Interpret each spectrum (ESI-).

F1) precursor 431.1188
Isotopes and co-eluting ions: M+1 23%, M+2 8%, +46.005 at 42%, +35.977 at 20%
1) 137.0242:999 C7H5O3-
2) 291.9896:31
3) 431.1183:131 C18H23O12- precursor
Best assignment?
Likely formula C18H24O12 ([M-H]-, ion C18H23O12-). Estimated probability 0.77. Elutes at 2.5 min. Energy setting: 30.
Candidates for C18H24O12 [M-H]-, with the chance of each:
- Apiosylglucosyl 4-hydroxybenzoate, O=C(OC1OC(COC2OCC(O)(CO)C2O)C(O)C(O)C1O)c1ccc(O)cc1 0.20
- O=C(O)c1ccc(OC2OC(COC3OCC(O)(CO)C3O)C(O)C(O)C2O)cc1 0.10
- Bretschneideroside b, O=Cc1ccc(OC2OC(COC3OCC(O)(CO)C3O)C(O)C(O)C2O)c(O)c1 0.09
- none of these 0.61

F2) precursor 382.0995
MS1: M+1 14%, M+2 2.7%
1) 71.0138:61 C3H3O2-
2) 115.0034:309 C4H3O4- (piece *C(CC(=O)O)C(=O)O)
3) 134.0471:374 C5H4N5- deprotonated adenine
4) 206.0680:999 C8H8N5O2-
5) 232.0466:34
6) 250.0574:151 C9H8N5O4- (piece *n1cnc2c(NC(CC(=O)O)C(=O)O)ncnc21)
7) 266.0894:139 C10H12N5O4- (piece *Nc1ncnc2c1ncn2C1OC(CO)C(O)C1O)
8) 382.0991:313 C14H16N5O8- precursor
What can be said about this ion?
C14H17N5O8, seen as [M-H]-. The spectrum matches S-N6-succinyladenosine, O=C(O)CC(Nc1ncnc2c1ncn2C1OC(CO)C(O)C1O)C(=O)O (MSI level 2). Compound class: Nucleosides, nucleotides, and analogues / Purine nucleosides. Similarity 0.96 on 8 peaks. Elutes at 2.5 min. Energy setting: 30.

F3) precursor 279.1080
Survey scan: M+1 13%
1) 59.0139:473 C2H3O2-
2) 71.0138:144 C3H3O2-
3) 89.0242:999 C3H5O3-
4) 99.0450:339 C5H7O2-
5) 101.0244:240 C4H5O3-
6) 102.0033:142
7) 113.0245:272 C5H5O3-
8) 119.0350:430 C4H7O4-
9) 121.0872:144 C5H13O3-
10) 157.8378:133
11) 279.1040:233
What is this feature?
Likely formula C11H20O8 ([M-H]-, ion C11H19O8-). Estimated probability 0.95. Elutes at 2.6 min. Energy setting: 30.

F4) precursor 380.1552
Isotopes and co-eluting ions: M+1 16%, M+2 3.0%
1) 71.0136:107 C3H3O2-
2) 72.9772:14
3) 101.0240:35 C4H5O3-
4) 108.9869:19
5) 146.0822:242 C6H12NO3-
6) 158.9593:17
7) 196.8320:14
8) 200.8986:18
9) 308.1332:150
10) 309.3272:16
11) 362.1431:39
12) 380.1549:999 C15H26NO10- precursor
Annotation?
Ion formula C15H26NO10-; adduct and structure open. Estimated probability 0.99. Elutes at 2.7 min. Energy setting: 30.

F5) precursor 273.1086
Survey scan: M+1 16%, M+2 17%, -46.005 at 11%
1) 71.0141:234 C3H3O2-
2) 88.0403:300 C3H6NO2-
3) 115.0037:428 C4H3O4-
4) 157.0981:999 C7H13N2O2-
5) 158.0819:300 C7H12NO3-
6) 158.1696:114
7) 194.0459:138 C9H8NO4-
8) 229.1172:305
9) 267.2327:126
10) 273.1094:647 C11H17N2O6- precursor
Annotation?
Ion formula C11H17N2O6-; adduct and structure open. Estimated probability 1.00. Elutes at 2.8 min. Energy setting: 30.

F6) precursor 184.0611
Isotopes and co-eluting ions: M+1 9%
1) 59.0138:290 C2H3O2-
2) 72.9143:56
3) 112.0401:439 C5H6NO2-
4) 124.0404:322 C6H6NO2-
5) 140.0722:209 C7H10NO2-
6) 140.9002:64
7) 156.8954:125
8) 184.0611:999 C8H10NO4- precursor
Which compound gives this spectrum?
Ion formula C8H10NO4-; adduct and structure open. Estimated probability 1.00. Elutes at 2.8 min. Energy setting: 30.

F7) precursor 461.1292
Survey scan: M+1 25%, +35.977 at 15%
1) 167.0346:999 C8H7O4-
2) 461.1285:65 C19H25O13- precursor
Which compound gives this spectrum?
Likely formula C19H26O13 ([M-H]-, ion C19H25O13-). Estimated probability 0.89. Elutes at 2.8 min. Energy setting: 30.
Candidates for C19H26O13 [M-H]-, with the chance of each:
- COc1cc(C(=O)OC2OC(CO)C(O)C(O)C2OC2OCC(O)(CO)C2O)ccc1O 0.18
- COc1cc(C(=O)OC2OC(COC3OCC(O)(CO)C3O)C(O)C(O)C2O)ccc1O 0.04
- COc1cc(C(=O)OCC2(O)COC(OCC3OC(O)C(O)C(O)C3O)C2O)ccc1O 0.04
- none of these 0.74

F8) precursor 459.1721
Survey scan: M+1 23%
1) 115.0514:153 C4H7N2O2-
2) 146.0460:148 C5H8NO4-
3) 152.0717:136 C8H10NO2-
4) 166.0883:71
5) 196.0610:377 C9H10NO4-
6) 227.1035:44 C10H15N2O4-
7) 245.1126:50
8) 281.1129:79 C13H17N2O5-
9) 312.1195:144 C13H18N3O6-
10) 325.1035:999 C14H17N2O7-
11) 343.1156:44
12) 441.1611:283 C18H25N4O9-
13) 459.1733:131 C18H27N4O10- precursor
What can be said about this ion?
Likely formula C18H28N4O10 ([M-H]-, ion C18H27N4O10-). Likely class: Polypeptides. Estimated probability 0.99. Elutes at 2.9 min. Energy setting: 30.
Candidates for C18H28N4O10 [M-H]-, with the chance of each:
- CC(=O)NCC(=O)NC(CC(=O)O)C(=O)NC(C(=O)NC(CCC(=O)O)C(=O)O)C(C)C 0.44
- none of these 0.56

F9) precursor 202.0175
1) 79.0887:83
2) 79.9572:999
3) 80.9650:643 HO3S-
4) 86.0531:81
5) 94.0298:92 C5H4NO-
6) 122.0605:90 C7H8NO-
7) 127.8707:150
8) 164.8357:931
9) 166.8331:378
10) 202.0175:748 C7H8NO4S- precursor
What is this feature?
Likely formula C7H9NO4S ([M-H]-, ion C7H8NO4S-). Estimated probability 0.99. Elutes at 2.9 min. Energy setting: 30.

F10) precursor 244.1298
1) 98.0245:44 C4H4NO2-
2) 109.0171:39
3) 113.0356:238 C4H5N2O2-
4) 130.0872:999 C6H12NO2-
5) 140.0716:171 C7H10NO2-
6) 140.1078:38
7) 143.1183:96 C7H15N2O-
8) 156.1028:97 C8H14NO2-
9) 166.0874:73 C9H12NO2-
10) 183.1136:469 C9H15N2O2-
11) 200.1398:136 C9H18N3O2-
12) 210.0768:422
13) 227.1034:776 C10H15N2O4-
14) 244.1297:203 C10H18N3O4- precursor
Annotation?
Likely formula C10H19N3O4 ([M-H]-, ion C10H18N3O4-). Likely class: Carboxylic acids and derivatives. Estimated probability 1.00. Elutes at 2.9 min. Energy setting: 30.

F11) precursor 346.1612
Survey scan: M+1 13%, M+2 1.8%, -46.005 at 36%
1) 113.0353:232 C4H5N2O2-
2) 118.0511:48 C4H8NO3-
3) 131.0463:52 C4H7N2O3-
4) 139.0881:51 C7H11N2O-
5) 169.0977:32
6) 187.1081:53 C8H15N2O3-
7) 194.0824:38
8) 205.0981:104 C11H13N2O2-
9) 222.1241:104 C11H16N3O2-
10) 223.1090:160 C11H15N2O3-
11) 227.1044:118
12) 240.1350:161 C11H18N3O3-
13) 266.1505:40 C13H20N3O3-
14) 267.0982:999 C12H15N2O5-
15) 267.1351:46 C13H19N2O4-
16) 284.1246:332 C12H18N3O5-
17) 311.1245:308 C14H19N2O6-
18) 328.1507:273 C14H22N3O6-
19) 346.1594:33 C14H24N3O7- precursor
Annotation?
Ion formula C14H24N3O7-; adduct and structure open. Likely class: Polypeptides. Estimated probability 1.00. Elutes at 2.9 min. Energy setting: 30.

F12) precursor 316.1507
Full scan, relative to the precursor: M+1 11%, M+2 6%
1) 88.0402:92 C3H6NO2-
2) 126.8814:39
3) 128.0354:70 C5H6NO3-
4) 130.0875:50 C6H12NO2-
5) 170.8706:32
6) 183.1139:92 C9H15N2O2-
7) 185.0565:35
8) 201.1263:31
9) 223.1086:57 C11H15N2O3-
10) 237.1239:51 C12H17N2O3-
11) 254.1497:40 C12H20N3O3-
12) 281.1135:999 C13H17N2O5-
13) 298.1406:221 C13H20N3O5-
14) 316.1484:63 C13H22N3O6- precursor
What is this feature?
Likely formula C13H23N3O6 ([M-H]-, ion C13H22N3O6-). Likely class: Polypeptides. Estimated probability 0.96. Elutes at 2.9 min. Energy setting: 30.
Candidates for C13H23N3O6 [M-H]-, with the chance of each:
- Asp-Leu-Ala, CC(C)CC(NC(=O)C(N)CC(=O)O)C(=O)NC(C)C(=O)O 0.30
- Asp-Ile-Ala, CCC(C)C(NC(=O)C(N)CC(=O)O)C(=O)NC(C)C(=O)O 0.12
- none of these 0.58

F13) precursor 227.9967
1) 80.9652:121 HO3S-
2) 93.9092:82
3) 137.8983:391
4) 148.0402:999 C8H6NO2-
5) 155.0827:76
6) 183.1143:100
7) 227.9973:886 C8H6NO5S- precursor
Which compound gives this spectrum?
Likely formula C8H7NO5S ([M-H]-, ion C8H6NO5S-). Estimated probability 0.99. Elutes at 3.0 min. Energy setting: 30.
Candidates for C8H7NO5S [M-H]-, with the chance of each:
- (5-hydroxy-1H-indol-6-yl) hydrogen sulfate, O=S(=O)(O)Oc1cc2[nH]ccc2cc1O 0.13
- 3-hydroxyindolin-2-one sulfate, O=S(=O)(O)OC1C(O)=Nc2ccccc21 0.10
- 5,6-dihydroxyindole-1-sulfonic acid, O=S(=O)(O)n1ccc2cc(O)c(O)cc21 0.08
- none of these 0.69

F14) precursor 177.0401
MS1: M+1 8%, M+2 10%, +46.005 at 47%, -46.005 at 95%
1) 44.9981:999 CHO2-
2) 59.0138:233 C2H3O2-
3) 87.8740:168
4) 89.0240:260 C3H5O3-
5) 97.1090:176
6) 99.0086:488 C4H3O3-
7) 129.0195:584 C5H5O4-
8) 141.8670:273
9) 177.0387:247 C6H9O6- precursor
Which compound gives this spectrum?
Ion formula C6H9O6-; adduct and structure open. Estimated probability 1.00. Elutes at 3.0 min. Energy setting: 30.

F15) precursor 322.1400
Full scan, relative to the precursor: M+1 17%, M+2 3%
1) 74.0247:30
2) 80.9651:107
3) 82.0296:189 C4H4NO-
4) 112.0396:35
5) 114.0558:999 C5H8NO2-
6) 127.0515:59 C5H7N2O2-
7) 153.0674:55 C7H9N2O2-
8) 165.1787:32
9) 179.0460:635 C8H7N2O3-
10) 193.0975:82 C10H13N2O2-
11) 195.1135:80 C10H15N2O2-
12) 207.0769:599 C10H11N2O3-
13) 211.1062:33
14) 240.1236:235 C12H18NO4-
15) 250.1216:39
16) 260.1380:35
17) 278.1501:697 C14H20N3O3-
18) 322.1396:831 C15H20N3O5- precursor
What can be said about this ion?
Likely formula C15H21N3O5 ([M-H]-, ion C15H20N3O5-). Estimated probability 1.00. Elutes at 3.0 min. Energy setting: 30.
Candidates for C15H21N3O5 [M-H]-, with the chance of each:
- O=C1CCC(C(=O)N2CCCC2C(=O)N2CCCC2C(=O)O)N1 (in silico) 0.21
- none of these 0.79

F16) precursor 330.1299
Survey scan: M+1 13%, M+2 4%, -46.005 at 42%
1) 90.9673:50
2) 96.0090:63 C4H2NO2-
3) 109.0167:288 C5H3NO2-•
4) 115.0510:999 C4H7N2O2-
5) 151.9171:42
6) 152.0715:140 C8H10NO2-
7) 196.0611:966 C9H10NO4-
8) 213.0518:70 C8H9N2O5-
9) 221.8903:53
10) 223.1082:75 C11H15N2O3-
11) 241.1169:50
12) 270.1460:66
13) 286.9922:44
Identity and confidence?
Ion formula C13H20N3O7-; adduct and structure open. Likely class: Carboxylic acids and derivatives. Estimated probability 1.00. Elutes at 3.0 min. Energy setting: 30.

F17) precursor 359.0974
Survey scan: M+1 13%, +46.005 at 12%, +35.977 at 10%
1) 138.0318:82
2) 153.0554:251 C8H9O3-
3) 182.0217:100 C8H6O5-•
4) 197.0451:999 C9H9O5-
Identity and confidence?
Likely formula C15H20O10 ([M-H]-, ion C15H19O10-). Estimated probability 0.99. Elutes at 3.0 min. Energy setting: 30.
Candidates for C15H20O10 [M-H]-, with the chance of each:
- Glucosyringic acid, COc1cc(C(=O)O)cc(OC)c1OC1OC(CO)C(O)C(O)C1O 0.19
- none of these 0.81

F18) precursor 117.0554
1) 59.0138:31 C2H3O2-
2) 71.0501:362 C4H7O-
3) 73.0293:721 C3H5O2-
4) 74.0244:30
5) 99.0087:92
6) 117.0555:999 C5H9O3- precursor
Best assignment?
Ion formula C5H9O3-; adduct and structure open. Estimated probability 1.00. Elutes at 3.0 min. Energy setting: 30.

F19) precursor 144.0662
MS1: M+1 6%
1) 44.9840:23
2) 48.0455:22 CH6NO-
3) 56.9636:25
4) 58.0299:23 C2H4NO-
5) 65.9256:21
6) 83.0502:26 C5H7O-
7) 87.8660:23
8) 100.0397:23 C4H6NO2-
9) 100.0768:223 C5H10NO-
10) 100.9533:64
11) 101.0607:27 C5H9O2-
12) 102.0560:36 C4H8NO2-
13) 104.0365:19
14) 144.0663:999 C6H10NO3- precursor
Best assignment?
Likely formula C6H11NO3 ([M-H]-, ion C6H10NO3-). Estimated probability 0.95. Elutes at 3.0 min. Energy setting: 30.

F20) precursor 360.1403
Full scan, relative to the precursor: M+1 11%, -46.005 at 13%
1) 109.0173:73
2) 113.0354:246 C4H5N2O2-
3) 130.0871:90 C6H12NO2-
4) 131.0460:667 C4H7N2O3-
5) 138.0318:56
6) 139.0351:53 C2H7N2O5-
7) 153.0557:187 C8H9O3-
8) 154.0596:132
9) 159.1021:48 C8H15O3-
10) 166.0874:199 C9H12NO2-
11) 176.8170:49
12) 182.0220:82
13) 183.0253:64 C3H7N2O7-
14) 184.0980:48 C9H14NO3-
15) 197.0451:630 C9H9O5-
16) 198.0484:713
17) 210.0767:999 C10H12NO4-
18) 228.0875:109 C10H14NO5-
19) 316.8704:43
What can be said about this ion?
Ion formula C14H22N3O8-; adduct and structure open. Likely class: Polypeptides. Estimated probability 1.00. Elutes at 3.0 min. Energy setting: 30.

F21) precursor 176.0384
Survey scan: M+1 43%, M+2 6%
1) 46.9960:999 CH3S-
2) 79.9577:34
3) 84.0452:238 C4H6NO-
4) 98.0246:599 C4H4NO2-
5) 102.8694:37
6) 128.0350:872 C5H6NO3-
7) 132.0486:66 C5H10NOS-
8) 176.0380:720 C6H10NO3S- precursor
Best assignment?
Level 2: N-formyl-l-methionine | C6H11NO3S | [M-H]- | CSCCC(NC=O)C(=O)O. Class: Carboxylic acids and derivatives. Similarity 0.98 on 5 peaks. Elutes at 3.0 min. Energy setting: 30.

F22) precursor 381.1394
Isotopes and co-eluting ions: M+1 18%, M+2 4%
1) 57.0345:609 C3H5O-
2) 59.0137:635 C2H3O2-
3) 71.0137:64 C3H3O2-
4) 99.0451:784 C5H7O2-
5) 101.0245:215 C4H5O3-
6) 125.0243:169 C6H5O3-
7) 161.0451:212 C6H9O5-
8) 199.9311:60
9) 234.9201:71
10) 237.0971:999 C9H17O7-
11) 364.1508:65
What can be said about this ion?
Ion formula C15H25O11-; adduct and structure open. Likely class: Saccharolipids. Estimated probability 1.00. Elutes at 3.0 min. Energy setting: 30.

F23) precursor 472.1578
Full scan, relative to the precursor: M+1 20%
1) 124.8896:31
2) 128.0347:234 C5H6NO3-
3) 146.0459:34
4) 148.0408:37
5) 163.0633:33
6) 221.0945:83
7) 233.0927:231 C12H13N2O3-
8) 275.1152:154 C13H15N4O3-
9) 277.0827:38
10) 300.1094:999 C14H14N5O3-
11) 343.1158:53 C15H15N6O4-
12) 343.1331:46
13) 360.1654:49
14) 384.1880:41
15) 385.1618:571 C18H21N6O4-
16) 386.1474:77
17) 404.1564:988 C18H22N5O6-
18) 411.1401:224
19) 428.2185:41
20) 429.1519:529 C19H21N6O6-
21) 472.1584:468 C20H22N7O7- precursor
Annotation?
Likely formula C20H23N7O7 ([M-H]-, ion C20H22N7O7-). Likely class: Carboxylic acids and derivatives. Estimated probability 0.98. Elutes at 3.0 min. Energy setting: 30.
Candidates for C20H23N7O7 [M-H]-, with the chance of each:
- N=c1nc(O)c2c([nH]1)N=CC(CNc1ccc(C(=O)NC(CCC(=O)O)C(=O)O)cc1)N2CO 0.14
- CN1C(=O)c2nc(N)nc(=O)n2CC1CNc1ccc(C(=O)NC(CCC(=O)O)C(=O)O)cc1 0.07
- Nc1nc(O)c2c(n1)NC(CNc1ccc(C(=O)NC(CCC(=O)O)C(=O)O)cc1)CN2C=O 0.04
- none of these 0.75

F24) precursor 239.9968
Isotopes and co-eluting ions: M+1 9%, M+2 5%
1) 79.9570:52
2) 160.0399:999 C9H6NO2-
3) 239.9964:689 C9H6NO5S- precursor
Which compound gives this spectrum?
Likely formula C9H7NO5S ([M-H]-, ion C9H6NO5S-). Estimated probability 0.92. Elutes at 3.0 min. Energy setting: 30.

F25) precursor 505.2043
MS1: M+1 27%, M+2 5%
1) 113.0353:36
2) 114.0561:43 C5H8NO2-
3) 130.0621:75 C4H8N3O2-
4) 169.0727:52 C6H9N4O2-
5) 187.0833:999 C6H11N4O3-
6) 202.0504:50 C11H8NO3-
7) 284.0995:239 C10H14N5O5-
8) 334.1426:37
9) 355.1729:121 C14H23N6O5-
10) 390.1412:74 C17H20N5O6-
11) 399.1606:31
12) 505.2044:969 C22H29N6O8- precursor
Best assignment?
Likely formula C22H30N6O8 ([M-H]-, ion C22H29N6O8-). Likely class: Polypeptides. Estimated probability 1.00. Elutes at 3.0 min. Energy setting: 30.
Candidates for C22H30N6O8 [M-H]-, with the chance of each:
- NCC(=O)NCC(=O)NCC(=O)NCC(=O)NC(Cc1ccc(O)cc1)C(=O)N1CCCC1C(=O)O (in silico) 0.20
- none of these 0.80

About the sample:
Species: Mus musculus
Acquired on: Thermo Orbitrap Exploris 120
Study design: Young mice were gavaged with sodium fluoride at low or high dose or with saline for 8 weeks to test how fluoride affects the intestinal barrier and gut microbiota. Ileal contents were profiled by untargeted metabolomics to link metabolite changes to barrier and cytoskeleton effects.
Dose: 24 mg/kg
Material: ileal contents
Extract: 80% methanol-water
Time: 8 weeks
Strain: C57BL/6J
Treatment: sodium fluoride (gavage)
Title: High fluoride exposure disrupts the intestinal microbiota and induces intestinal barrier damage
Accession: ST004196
